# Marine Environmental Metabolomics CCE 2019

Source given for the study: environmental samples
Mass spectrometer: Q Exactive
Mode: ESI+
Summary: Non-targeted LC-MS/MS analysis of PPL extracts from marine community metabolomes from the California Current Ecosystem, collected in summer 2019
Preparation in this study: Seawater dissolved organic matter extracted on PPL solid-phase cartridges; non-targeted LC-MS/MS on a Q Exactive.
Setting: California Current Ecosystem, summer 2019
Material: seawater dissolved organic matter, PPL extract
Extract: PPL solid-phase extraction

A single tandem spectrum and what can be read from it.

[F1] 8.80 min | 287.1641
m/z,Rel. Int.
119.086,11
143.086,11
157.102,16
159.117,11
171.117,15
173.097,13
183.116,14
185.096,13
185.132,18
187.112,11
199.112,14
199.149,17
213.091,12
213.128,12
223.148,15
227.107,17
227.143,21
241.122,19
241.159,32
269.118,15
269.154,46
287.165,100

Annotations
F1 (287.1641): The ion is C18H23O3+.
Assigned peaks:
287.165 C18H23O3+ (precursor)
269.154 C18H21O2+ (loss of H2O)
241.159 C17H21O+ (loss of CH2O2)
227.143 C16H19O+ (loss of C2H4O2)
227.107 C15H15O2+ (loss of C3H8O)
223.148 C17H19+ (loss of CH2O2 + H2O)
213.128 C15H17O+ (loss of C3H6O2)
213.091 C14H13O2+ (loss of C4H10O)
199.149 C15H19+ (loss of C3H4O3)
199.112 C14H15O+ (loss of C4H8O2)
187.112 C13H15O+ (loss of C5H8O2)
185.132 C14H17+ (loss of C4H6O3)
185.096 C13H13O+ (loss of C5H10O2)
171.117 C13H15+ (loss of C5H8O3)
159.117 C12H15+ (loss of C6H8O3)
143.086 C11H11+ (loss of C7H12O3)
119.086 C9H11+ (loss of C9H12O3)
